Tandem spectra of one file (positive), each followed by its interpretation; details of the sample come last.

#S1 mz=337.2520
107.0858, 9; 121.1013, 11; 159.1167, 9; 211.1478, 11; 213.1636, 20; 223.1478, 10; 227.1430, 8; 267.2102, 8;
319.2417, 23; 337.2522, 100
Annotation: Ion formula C24H33O+; adduct and structure open. (p = 0.99). Retention 349 s.
Peak assignments: 107.0858: C8H11+; 121.1013: C9H13+; 159.1167: C12H15+; 211.1478: C16H19+; 213.1636: C16H21+; 223.1478: C17H19+; 227.1430: C16H19O+; 267.2102: C20H27+; 319.2417: C24H31+; 337.2522: C24H33O+ precursor

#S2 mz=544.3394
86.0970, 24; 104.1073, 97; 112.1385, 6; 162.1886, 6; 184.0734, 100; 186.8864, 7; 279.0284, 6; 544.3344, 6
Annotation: Lipid: LPC 20:4 (C28H50NO7P, [M+H]+). Retention 362 s.
Peak assignments: 86.0970: C5H12N+; 104.1073: C5H14NO+; 184.0734: C5H15NO4P+; 544.3344: C28H51NO7P+ precursor

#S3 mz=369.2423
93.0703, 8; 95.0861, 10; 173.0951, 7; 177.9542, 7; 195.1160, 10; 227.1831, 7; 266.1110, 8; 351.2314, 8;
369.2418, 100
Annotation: Ion formula C24H33O3+; adduct and structure open. (p = 0.90). Retention 360 s.
Chance of each structure: CCC1CC2=C(CCC(=O)C2)C2CCC3(CC)C(CCC34C=CC(=O)O4)C12 as [M+H]+ (0.21); 2beta,3beta-Dihydroxy-6-oxo-5alpha-chol-7-en-24-oic acid, CC(CCC(=O)O)C1CCC2C3=CC(=O)C4CC(O)C(O)CC4(C)C3CCC21C as [M+H-2H2O]+ (0.03); not listed (0.76)
Peak assignments: 93.0703: C7H9+; 95.0861: C7H11+; 195.1160: C15H15+; 351.2314: C24H31O2+; 369.2418: C24H33O3+ precursor

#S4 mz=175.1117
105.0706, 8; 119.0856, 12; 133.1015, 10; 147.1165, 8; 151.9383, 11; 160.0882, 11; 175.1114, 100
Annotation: Ion formula C12H15O+; adduct and structure open. (p = 0.99). Retention 363 s.
Peak assignments: 105.0706: C8H9+; 119.0856: C9H11+; 133.1015: C10H13+; 147.1165: C11H15+; 160.0882: C11H12O+•; 175.1114: C12H15O+ precursor

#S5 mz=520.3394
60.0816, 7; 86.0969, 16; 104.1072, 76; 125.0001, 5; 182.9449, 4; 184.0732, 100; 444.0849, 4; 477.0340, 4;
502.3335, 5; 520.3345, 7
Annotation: lysophosphatidylcholine; LPC 18:2; C26H50NO7P; [M+H]+. Retention 362 s.
Peak assignments: 60.0816: C3H10N+; 86.0969: C5H12N+; 104.1072: C5H14NO+; 125.0001: C2H6O4P+; 184.0732: C5H15NO4P+; 520.3345: C26H51NO7P+ precursor

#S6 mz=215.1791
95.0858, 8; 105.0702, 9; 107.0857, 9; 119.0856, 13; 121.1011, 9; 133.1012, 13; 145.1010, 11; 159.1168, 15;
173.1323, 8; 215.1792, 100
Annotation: Ion formula C16H23+; adduct and structure open. (p = 1.00). Retention 348 s.
Peak assignments: 95.0858: C7H11+; 105.0702: C8H9+; 107.0857: C8H11+; 119.0856: C9H11+; 121.1011: C9H13+; 133.1012: C10H13+; 145.1010: C11H13+; 159.1168: C12H15+; 173.1323: C13H17+; 215.1792: C16H23+ precursor

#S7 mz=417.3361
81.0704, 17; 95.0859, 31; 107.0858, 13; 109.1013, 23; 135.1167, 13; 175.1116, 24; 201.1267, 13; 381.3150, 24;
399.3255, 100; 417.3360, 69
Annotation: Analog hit: cholestan-6-oxo-3,5-diol (LMST01010126) | CC(C)CCCC(C)C1CCC2C3CC(=O)C4(O)CC(O)CCC4(C)C3CCC12C | [M+H-H2O]+ | delta +15.9949 | +O. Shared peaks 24, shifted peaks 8. Ion formula C27H45O3+. Probably an extra oxygen (hydroxylated or oxidized form); the site is not known. The scaffold is a hypothesis. Retention 359 s.
Peak assignments: 81.0704: C6H9+; 95.0859: C7H11+; 107.0858: C8H11+; 109.1013: C8H13+; 135.1167: C10H15+; 175.1116: C12H15O+; 201.1267: C14H17O+; 381.3150: C27H41O+; 399.3255: C27H43O2+; 417.3360: C27H45O3+ precursor

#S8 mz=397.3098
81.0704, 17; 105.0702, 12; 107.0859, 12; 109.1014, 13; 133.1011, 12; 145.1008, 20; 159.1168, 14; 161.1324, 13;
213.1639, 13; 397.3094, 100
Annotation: Ion formula C27H41O2+; adduct and structure open. Likely class: Steroids and steroid derivatives. (p = 1.00). Retention 350 s.
Peak assignments: 81.0704: C6H9+; 105.0702: C8H9+; 107.0859: C8H11+; 109.1014: C8H13+; 133.1011: C10H13+; 145.1008: C11H13+; 159.1168: C12H15+; 161.1324: C12H17+; 213.1639: C16H21+; 397.3094: C27H41O2+ precursor

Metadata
Organism: Rattus norvegicus
MS platform: Q Exactive
Preparation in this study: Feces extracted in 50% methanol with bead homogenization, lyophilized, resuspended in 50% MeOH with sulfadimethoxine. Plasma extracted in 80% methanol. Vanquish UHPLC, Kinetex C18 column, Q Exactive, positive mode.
Sample metadata: material: feces; time: time point 3; sleep: sleep deprivation; extract: methanol-water methanol-water (1:1); treatment: control diet; strain: Sprague Dawley; latitude and longitude as deposited: 42.06 N, 87.67 W; method: C18 reverse phase, positive mode, Q Exactive
Study: ONR Primary - Stool and Plasma
